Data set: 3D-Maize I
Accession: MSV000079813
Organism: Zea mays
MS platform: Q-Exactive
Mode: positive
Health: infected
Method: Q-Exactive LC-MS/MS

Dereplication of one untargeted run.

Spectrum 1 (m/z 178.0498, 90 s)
{150.0550, 100.0} [C8H8NO2+ (CO lost)]
{178.0498, 35.5} [C9H8NO3+ precursor]
{151.0585, 10.0}
{122.0602, 9.8} [C7H8NO+ (C2O2 lost)]
{135.0315, 8.9}
{95.0496, 7.6} [C6H7O+ (C3HNO2 lost)]
Which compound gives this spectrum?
Composition C9H8NO3+; not identified further. Confidence 1.00.

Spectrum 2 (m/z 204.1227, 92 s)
{101.0601, 100.0} [C5H9O2+]
{87.0446, 92.4} [C4H7O2+]
{178.0498, 61.0}
{130.0863, 44.5} [C6H12NO2+ (C3H6O2 lost)]
{158.0813, 32.3} [C7H12NO3+ (C2H6O lost)]
{144.1018, 23.1} [C7H14NO2+ (C2H4O2 lost)]
{121.0665, 19.2}
{188.0710, 17.6}
{204.1256, 16.9} [C9H18NO4+ precursor]
{146.0621, 11.2}
{88.0771, 8.9}
{85.0298, 8.4}
{139.9838, 7.8}
{147.0456, 7.8}
Best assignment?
Composition C9H18NO4+; not identified further. Class: Carboxylic acids and derivatives. Confidence 0.99.

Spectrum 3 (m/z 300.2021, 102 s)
{89.0602, 100.0} [C4H9O2+ from *CCOCCO]
{133.0860, 62.8} [C6H13O3+ from *CCOCCOCCO]
{283.1750, 47.0} [C12H27O7+ (NH3 lost)]
{177.1147, 19.2}
{284.1782, 7.9}
{134.0911, 5.0}
{90.0645, 4.9}
{195.1251, 4.1}
Which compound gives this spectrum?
Best structure, with high confidence: Hexaethylene glycol, OCCOCCOCCOCCOCCOCCO (C12H26O7, [M+NH4]+). Class: Organooxygen compounds. Confidence 0.94.
Ranked candidates for C12H26O7 [M+NH4]+: Hexaethylene glycol, OCCOCCOCCOCCOCCOCCO, p=0.94 | other, p=0.06

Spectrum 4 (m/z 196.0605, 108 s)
{178.0498, 100.0} [C9H8NO3+ (H2O lost)]
{150.0550, 75.2} [C8H8NO2+ (CH2O2 lost)]
{179.0532, 12.9}
{151.0584, 8.2}
{196.0605, 6.1} [C9H10NO4+ precursor]
{122.0602, 5.0} [C7H8NO+ (C2H2O3 lost)]
What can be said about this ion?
Composition C9H10NO4+; not identified further. Confidence 1.00.

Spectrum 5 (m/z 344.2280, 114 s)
{89.0602, 100.0} [C4H9O2+ from *CCOCCO]
{133.0860, 65.9} [C6H13O3+ from *CCOCCOCCO]
{327.2013, 35.9} [C14H31O8+ (NH3 lost)]
{177.1122, 16.6} [C8H17O4+ from *CCOCCOCCOCCO]
{164.0708, 10.1} [C9H10NO2+]
{328.2044, 6.9}
{90.0636, 5.4}
{134.0892, 4.9}
{283.1757, 4.1} [C12H27O7+ from *OCCOCCOCCOCCOCCOCCO]
What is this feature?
Best structure, with high confidence: heptaethylene glycol, OCCOCCOCCOCCOCCOCCOCCO (C14H30O8, [M+NH4]+). Class: Organooxygen compounds. Confidence 0.96.
Ranked candidates for C14H30O8 [M+NH4]+: heptaethylene glycol, OCCOCCOCCOCCOCCOCCOCCO, p=0.96 | other, p=0.04

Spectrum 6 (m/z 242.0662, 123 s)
{224.0553, 100.0} [C10H10NO5+ (H2O lost)]
{196.0605, 85.0} [C9H10NO4+ (CH2O2 lost)]
{181.0369, 40.3} [C8H7NO4+•]
{137.0472, 38.4} [C7H7NO2+•]
{153.0546, 20.2} [C8H9O3+ (C2H3NO3 lost)]
{179.0576, 18.6} [C9H9NO3+•]
{225.0603, 14.4}
{166.0134, 12.0} [C7H4NO4+ (C3H8O2 lost)]
{125.0599, 11.2} [C7H9O2+]
{123.0443, 10.6} [C7H7O2+]
{197.0638, 10.5}
{136.0394, 8.4} [C7H6NO2+]
{110.0366, 8.3}
{164.0341, 7.4} [C8H6NO3+ (C2H6O3 lost)]
Which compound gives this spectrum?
Composition C10H12NO6+; not identified further. Confidence 1.00.

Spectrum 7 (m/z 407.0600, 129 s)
{177.0546, 100.0} [C10H9O3+]
{199.0365, 98.8} [C10H8NaO3+]
{145.0284, 40.3} [C9H5O2+]
{231.0110, 25.5} [C6H8NaO8+]
{200.0399, 13.8}
{178.0581, 12.6}
{117.0338, 5.7} [C8H5O+]
{146.0318, 4.7}
What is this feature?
C16H16NaO11+; most likely C16H16O11 as [M+Na]+. No structure assigned. Confidence 0.99.
Ranked candidates for C16H16O11 [M+Na]+: 2-Feruloylhydroxycitric acid, COc1cc(C=CC(=O)OC(C(=O)O)C(O)(CC(=O)O)C(=O)O)ccc1O, p=0.45 | other, p=0.55

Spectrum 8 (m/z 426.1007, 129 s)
{185.0421, 100.0} [C6H10NaO5+]
{231.0475, 46.0} [C7H12NaO7+]
{426.1008, 31.4} [C16H21NNaO11+ precursor]
{191.0554, 25.1} [C7H11O6+]
{203.0525, 22.6} [C6H12NaO6+]
{271.1074, 12.3}
{177.0546, 9.2} [C10H9O3+]
{194.0840, 7.9}
{186.0458, 7.3}
{169.0495, 5.3} [C8H9O4+]
{218.0449, 5.2} [C11H8NO4+]
{145.0301, 5.1}
{212.0946, 4.6}
{232.0544, 4.6}
Annotation?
C16H21NNaO11+; most likely C16H21NO11 as [M+Na]+. No structure assigned. Confidence 0.93.
Ranked candidates for C16H21NO11 [M+Na]+: COc1ccc2c(c1OC)OC(OC1OC(CO)C(O)C(O)C1O)C(=O)N2O, p=0.46 | COc1ccc2c(c1)OC(O)(C1(O)C(O)OC(CO)C(O)C1O)C(=O)N2OC, p=0.05 | COc1cc2c(cc1OC)N(O)C(=O)C(OC1OC(CO)C(O)C(O)C1O)O2 (in silico), p=0.04 | COc1c(CO)ccc2c1OC(OC1OC(CO)C(O)C(O)C1O)C(=O)N2O, p=0.04 | other, p=0.41

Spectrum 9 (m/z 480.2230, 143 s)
{209.0808, 100.0} [C11H13O4+]
{149.0598, 33.4} [C9H9O2+]
{177.0546, 32.4} [C10H9O3+]
{181.0859, 28.1} [C10H13O3+]
{210.0881, 16.0}
{153.0910, 13.7} [C9H13O2+]
{121.0651, 12.5} [C8H9O+]
{93.0340, 10.6} [C6H5O+]
{125.0599, 7.3} [C7H9O2+]
{106.0417, 6.7}
{150.0633, 4.2}
Which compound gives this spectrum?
C24H34NO9+; most likely C24H30O9 as [M+NH4]+. No structure assigned. Confidence 0.96.

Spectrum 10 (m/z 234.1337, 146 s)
{217.1070, 100.0} [C10H17O5+ (NH3 lost)]
{173.0809, 48.6} [C8H13O4+ (C2H7NO lost)]
{155.0703, 33.5} [C8H11O3+ (C2H9NO2 lost)]
{111.0444, 20.6} [C6H7O2+]
{218.1104, 14.2}
{129.0548, 8.1} [C6H9O3+]
{199.0965, 6.6} [C10H15O4+ (H2O + NH3 lost)]
{166.0500, 6.5}
{174.0843, 5.2}
{89.0603, 4.1} [C4H9O2+]
Best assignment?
Composition C10H20NO5+; not identified further. Confidence 1.00.

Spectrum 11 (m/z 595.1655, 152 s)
{287.0548, 100.0} [C15H11O6+]
{379.0810, 36.7}
{353.0654, 29.6} [C19H13O7+]
{397.0914, 22.6} [C21H17O8+]
{288.0581, 20.5}
{313.0701, 20.0} [C17H13O6+]
{299.0548, 15.3} [C16H11O6+]
{85.0290, 13.7} [C4H5O2+]
{415.1020, 11.7} [C21H19O9+]
{380.0839, 10.0}
{354.0686, 7.3}
{329.0652, 7.1} [C17H13O7+]
{413.0868, 6.8} [C21H17O9+]
{398.0954, 6.5}
Annotation?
Composition C27H31O15+; not identified further. Confidence 1.00.

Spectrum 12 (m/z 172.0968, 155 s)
{87.0446, 100.0} [C4H7O2+ (C4H7NO lost)]
{172.0968, 23.0} [C8H14NO3+ precursor]
{155.0703, 5.3} [C8H11O3+ (NH3 lost)]
{111.0443, 5.1} [C6H7O2+ (C2H7NO lost)]
{88.0480, 4.8}
Identity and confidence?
Composition C8H14NO3+; not identified further. Confidence 0.99.

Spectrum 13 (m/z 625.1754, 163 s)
{317.0654, 100.0} [C16H13O7+]
{318.0687, 20.3}
{85.0290, 10.9} [C4H5O2+]
{313.0706, 5.9}
{317.0301, 4.7}
What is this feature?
Putatively isorhamnetin-3-O-rutinoside (C28H32O16, [M+H]+): C1(O)C(O)C(C)OC(OCC2OC(Oc3c(-c4ccc(O)c(OC)c4)oc4cc(O)cc(O)c4c3=O)C(O)C(O)C2O)C1O Could also be Isorhamnetin 3-O-neohesperidoside (COc1cc(-c2oc3cc(O)cc(O)c3c(=O)c2OC2OC(CO)C(O)C(O)C2OC2OC(C)C(O)C(O)C2O)ccc1O).

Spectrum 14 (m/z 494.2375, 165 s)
{209.0809, 100.0} [C11H13O4+]
{149.0598, 34.0} [C9H9O2+]
{177.0546, 31.7} [C10H9O3+]
{181.0858, 31.0} [C10H13O3+]
{121.0650, 13.4} [C8H9O+]
{210.0875, 13.3}
{153.0911, 13.1} [C9H13O2+]
{93.0340, 10.0} [C6H5O+]
{106.0429, 7.0}
{85.0290, 6.8} [C4H5O2+]
{125.0601, 6.7} [C7H9O2+]
{304.0535, 5.4}
{127.0392, 4.5} [C6H7O3+]
{303.0493, 4.3}
Best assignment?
C25H36NO9+; most likely C25H32O9 as [M+NH4]+. No structure assigned. Confidence 0.99.
Ranked candidates for C25H32O9 [M+NH4]+: COc1cc(C(OC(C)=O)C(C)Oc2c(OC)cc(C=CCO)cc2OC)cc(OC)c1OC, p=0.12 | other, p=0.88

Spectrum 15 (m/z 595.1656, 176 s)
{413.0863, 100.0} [C21H17O9+]
{299.0547, 92.9} [C16H11O6+]
{395.0759, 78.4}
{431.0968, 73.5} [C21H19O10+]
{367.0809, 36.6} [C20H15O7+]
{85.0289, 33.5} [C4H5O2+]
{414.0896, 27.0}
{329.0650, 25.5} [C17H13O7+]
{287.0547, 23.9} [C15H11O6+]
{432.1001, 22.2}
{396.0793, 22.1}
{449.1073, 21.7} [C21H21O11+]
{300.0583, 20.0}
{339.0864, 19.7} [C19H15O6+]
Which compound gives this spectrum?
Composition C27H31O15+; not identified further. Confidence 1.00.

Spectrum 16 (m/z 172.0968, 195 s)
{87.0446, 100.0} [C4H7O2+ (C4H7NO lost)]
{172.0968, 25.8} [C8H14NO3+ precursor]
{131.0856, 12.3}
{155.0702, 6.9} [C8H11O3+ (NH3 lost)]
{100.1125, 6.6} [C6H14N+ (C2O3 lost)]
{111.0444, 6.3} [C6H7O2+ (C2H7NO lost)]
{88.0479, 5.6}
{128.1434, 5.2}
{145.1012, 5.1}
{89.0714, 4.6}
{158.1089, 4.0}
Identity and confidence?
Composition C8H14NO3+; not identified further. Confidence 0.99.

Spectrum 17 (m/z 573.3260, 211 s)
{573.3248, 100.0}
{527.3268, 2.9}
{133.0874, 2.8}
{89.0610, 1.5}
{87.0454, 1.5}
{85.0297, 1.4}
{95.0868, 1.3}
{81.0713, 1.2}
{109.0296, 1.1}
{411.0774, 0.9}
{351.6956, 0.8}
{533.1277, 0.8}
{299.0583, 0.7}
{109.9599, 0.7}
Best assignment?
Unknown.

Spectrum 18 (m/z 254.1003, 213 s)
{172.0968, 100.0} [C8H14NO3+ (C2H3NaO2 lost)]
{87.0446, 53.6} [C4H7O2+]
{186.1127, 11.3} [C9H16NO3+ (CHNaO2 lost)]
{173.1029, 9.2}
{232.9317, 6.0}
{121.1027, 5.3}
{101.0612, 4.8}
{250.9427, 4.7}
What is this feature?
C10H17NNaO5+; most likely C10H17NO5 as [M+Na]+. No structure assigned. This ion alone may not settle the call. Confidence 0.91.

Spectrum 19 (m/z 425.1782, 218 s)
{287.0372, 100.0} [C9H12NaO9+]
{289.0528, 96.6} [C9H14NaO9+]
{425.1779, 68.6} [C19H30NaO9+ precursor]
{243.0474, 15.7} [C8H12NaO7+]
{245.0630, 12.9} [C8H14NaO7+]
{288.0405, 12.7}
{290.0560, 12.4}
{381.1878, 5.6} [C18H30NaO7+ (CO2 lost)]
Annotation?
C19H30NaO9+; most likely C19H30O9 as [M+Na]+. No structure assigned. Confidence 0.98.
Ranked candidates for C19H30O9 [M+Na]+: C=CC(C)(CCC=C(C)C)OC1OC(COC(=O)CC(=O)O)C(O)C(O)C1O, p=0.49 | CC(C)=CCCC(C)=CCOC1OC(COC(=O)CC(=O)O)C(O)C(O)C1O, p=0.18 | other, p=0.33

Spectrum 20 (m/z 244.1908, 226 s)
{226.1800, 100.0} [C13H24NO2+ (H2O lost)]
{180.1746, 29.6} [C12H22N+ (CH2O2 + H2O lost)]
{87.0446, 23.6} [C4H7O2+]
{227.1868, 17.1}
{101.0601, 14.5} [C5H9O2+]
{172.0966, 13.2} [C8H14NO3+ (C5H12 lost)]
{163.1479, 12.0} [C12H19+ (CH7NO3 lost)]
{186.1123, 10.0} [C9H16NO3+ (C4H10 lost)]
{83.0861, 9.7} [C6H11+]
{81.0705, 9.6} [C6H9+]
{95.0859, 9.2} [C7H11+]
{114.0917, 7.1} [C6H12NO+]
{107.0858, 7.0} [C8H11+]
{97.1019, 6.7} [C7H13+]
Which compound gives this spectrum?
C13H26NO3+; most likely C13H25NO3 as [M+H]+. No structure assigned. Confidence 0.87.
Ranked candidates for C13H25NO3 [M+H]+: N-Undecanoylglycine, CCCCCCCCCCC(=O)NCC(=O)O, p=0.08 | 13-amino-13-oxotridecanoic acid, NC(=O)CCCCCCCCCCCC(=O)O (in silico), p=0.05 | other, p=0.87

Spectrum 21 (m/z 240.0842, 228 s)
{172.0967, 100.0} [C8H14NO3+ (CHNaO2 lost)]
{87.0446, 64.3} [C4H7O2+]
{158.0815, 21.7} [C7H12NO3+ (C2H3NaO2 lost)]
{105.0338, 17.2} [C7H5O+]
{81.0712, 12.8}
{173.1027, 11.3}
{163.0776, 10.9}
{95.0869, 10.9}
{123.1184, 9.5}
{93.0711, 7.9}
{240.0876, 7.5} [C9H15NNaO5+ precursor]
Identity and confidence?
C9H15NNaO5+; most likely C9H15NO5 as [M+Na]+. No structure assigned. This ion alone may not settle the call. Confidence 0.92.

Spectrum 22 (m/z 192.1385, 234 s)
{119.0494, 100.0} [C8H7O+ (C4H11N lost)]
{192.1382, 72.3} [C12H18NO+ precursor]
{120.0527, 9.6}
{135.0441, 7.1}
{100.0761, 6.0} [C5H10NO+ (C7H8 lost)]
What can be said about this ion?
Composition C12H18NO+; not identified further. Confidence 1.00.

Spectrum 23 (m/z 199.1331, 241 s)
{111.0443, 100.0} [C6H7O2+ (C5H12O lost)]
{181.1222, 41.6} [C11H17O2+ (H2O lost)]
{163.1116, 28.4} [C11H15O+ (2 H2O lost)]
{135.1168, 23.9} [C10H15+ (CH2O2 + H2O lost)]
{145.1012, 23.0} [C11H13+ (3 H2O lost)]
{125.0598, 20.8} [C7H9O2+ (C4H10O lost)]
{107.0859, 16.7} [C8H11+ (C3H8O3 lost)]
{135.0805, 14.3} [C9H11O+ (C2H8O2 lost)]
{95.0860, 11.3} [C7H11+]
{93.0703, 8.6} [C7H9+]
{112.0477, 7.6}
{158.1538, 7.4}
{153.1275, 6.3} [C10H17O+ (CH2O2 lost)]
{182.1257, 6.1}
Identity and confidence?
Composition C11H19O3+; not identified further. Confidence 1.00.

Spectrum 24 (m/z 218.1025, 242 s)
{158.0813, 100.0} [C7H12NO3+ (C2H4O2 lost)]
{87.0446, 53.0} [C4H7O2+]
{86.0607, 18.9} [C4H8NO+]
{105.0339, 16.4} [C7H5O+]
{172.0971, 15.7} [C8H14NO3+ (CH2O2 lost)]
{155.0701, 12.9} [C8H11O3+ (CH5NO2 lost)]
{101.0605, 10.9} [C5H9O2+]
{95.0497, 10.7} [C6H7O+]
{173.0987, 8.1}
{159.0864, 7.6}
{121.1029, 6.1}
{111.0456, 6.0}
{93.0713, 5.4}
{173.0829, 5.3}
What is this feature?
C9H16NO5+; most likely C9H15NO5 as [M+H]+. No structure assigned. Confidence 0.96.
Ranked candidates for C9H15NO5 [M+H]+: 2-[2-acetyloxyethyl(formyl)amino]ethyl acetate, CC(=O)OCCN(C=O)CCOC(C)=O, p=0.11 | other, p=0.89

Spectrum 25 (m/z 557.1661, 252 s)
{177.0546, 100.0} [C10H9O3+]
{145.0284, 23.3} [C9H5O2+]
{169.0495, 15.5} [C8H9O4+]
{178.0580, 12.4}
What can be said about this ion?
Composition C28H29O12+; not identified further. Confidence 0.91.

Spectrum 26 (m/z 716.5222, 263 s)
{575.5021, 100.0} [C37H67O4+]
{576.5066, 54.4}
{95.0862, 35.8} [C7H11+]
{81.0704, 34.1} [C6H9+]
{109.1026, 17.8}
{83.0864, 7.7} [C6H11+]
{93.0708, 6.2} [C7H9+]
{121.1024, 6.1} [C9H13+]
{577.5226, 5.6} [C37H69O4+]
{306.2834, 5.3}
{85.1025, 5.1}
{621.2040, 4.4}
{107.0866, 4.3} [C8H11+]
{123.1177, 4.2} [C9H15+]
What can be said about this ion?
Fragments are those of a phosphatidylethanolamine. Mass fits PE 34:2, C39H74NO8P, as [M+H]+.

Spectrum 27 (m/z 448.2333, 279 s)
{133.0649, 100.0} [C9H9O+]
{297.1331, 27.2} [C15H21O6+]
{134.0682, 10.6}
{279.1227, 7.3} [C15H19O5+]
{298.1362, 5.2}
{151.0754, 4.1} [C9H11O2+]
Which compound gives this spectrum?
C24H34NO7+; most likely C24H30O7 as [M+NH4]+. No structure assigned. Confidence 0.91.

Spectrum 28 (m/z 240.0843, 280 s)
{172.0968, 100.0} [C8H14NO3+ (CHNaO2 lost)]
{87.0446, 59.1} [C4H7O2+]
{158.0811, 24.3} [C7H12NO3+ (C2H3NaO2 lost)]
{95.0860, 14.5} [C7H11+]
{121.1014, 12.7}
{223.1700, 11.5}
{81.0713, 11.0}
{209.0601, 8.7}
{107.0872, 8.7}
{173.1005, 8.7}
{109.1027, 7.2}
{97.1025, 6.9}
{177.1665, 6.7}
{135.1185, 6.6}
Identity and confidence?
C9H15NNaO5+; most likely C9H15NO5 as [M+Na]+. No structure assigned. This ion alone may not settle the call. Confidence 0.92.

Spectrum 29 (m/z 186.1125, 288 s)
{101.0601, 100.0} [C5H9O2+ (C4H7NO lost)]
{87.0446, 62.4} [C4H7O2+ (C5H9NO lost)]
{106.0372, 43.2}
{186.1124, 36.5} [C9H16NO3+ precursor]
{107.0399, 27.3}
{88.0221, 23.9}
{84.0449, 14.8} [C4H6NO+]
{105.0351, 13.0}
{84.9603, 10.2}
{86.0615, 7.9}
{83.0869, 5.5}
{102.0644, 5.3}
{108.0430, 5.0}
{163.9426, 4.8}
Identity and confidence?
Composition C9H16NO3+; not identified further. Confidence 0.97.

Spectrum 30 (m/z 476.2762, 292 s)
{335.2578, 100.0} [C21H35O3+]
{119.0857, 30.1} [C9H11+]
{336.2611, 29.1}
{81.0704, 18.9} [C6H9+]
{95.0860, 18.8} [C7H11+]
{93.0703, 10.4} [C7H9+]
{109.1014, 8.9} [C8H13+]
{107.0859, 8.3} [C8H11+]
{79.0548, 7.6} [C6H7+]
{121.1013, 7.2} [C9H13+]
{135.0805, 6.9} [C9H11O+]
{437.1927, 6.0}
{135.1168, 5.1} [C10H15+]
Best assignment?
lysophosphatidylethanolamine; LPE 18:3; C23H42NO7P; [M+H]+.

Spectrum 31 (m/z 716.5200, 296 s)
{575.5034, 100.0} [C37H67O4+]
{576.5073, 48.6}
{95.0860, 37.6} [C7H11+]
{81.0705, 32.7} [C6H9+]
{184.0733, 27.5} [C5H15NO4P+]
{109.1015, 22.4} [C8H13+]
{302.3053, 16.0} [C18H40NO2+]
{83.0867, 15.7}
{123.1185, 10.6}
{93.0710, 9.5} [C7H9+]
{577.5164, 6.8}
{107.0867, 5.4} [C8H11+]
{97.1022, 5.2} [C7H13+]
{306.2839, 5.1}
Best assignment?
Composition C39H75NO8P+; not identified further. Confidence 1.00.

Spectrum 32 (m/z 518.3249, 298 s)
{184.0734, 100.0} [C5H15NO4P+]
{104.1074, 44.3} [C5H14NO+]
{86.0970, 15.6} [C5H12N+]
{518.3245, 9.1} [C26H49NO7P+ precursor]
{185.0770, 6.6}
{124.9999, 6.2} [C2H6O4P+]
Which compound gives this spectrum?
lysophosphatidylcholine; LPC 18:3; C26H48NO7P; [M+H]+.

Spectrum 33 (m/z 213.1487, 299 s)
{111.0443, 100.0} [C6H7O2+]
{181.1222, 58.1} [C11H17O2+ (CH4O lost)]
{163.1116, 31.1} [C11H15O+ (CH6O2 lost)]
{135.1168, 27.6} [C10H15+ (C2H6O3 lost)]
{145.1011, 23.2} [C11H13+ (CH8O3 lost)]
{125.0598, 22.9} [C7H9O2+ (C5H12O lost)]
{107.0859, 17.0} [C8H11+]
{135.0805, 13.3} [C9H11O+ (C3H10O2 lost)]
{95.0860, 11.5} [C7H11+]
{182.1256, 9.1}
{112.0476, 8.3}
{93.0703, 7.6} [C7H9+]
{153.1273, 7.5} [C10H17O+ (C2H4O2 lost)]
{195.1379, 5.5} [C12H19O2+ (H2O lost)]
Annotation?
Composition C12H21O3+; not identified further. Confidence 1.00.
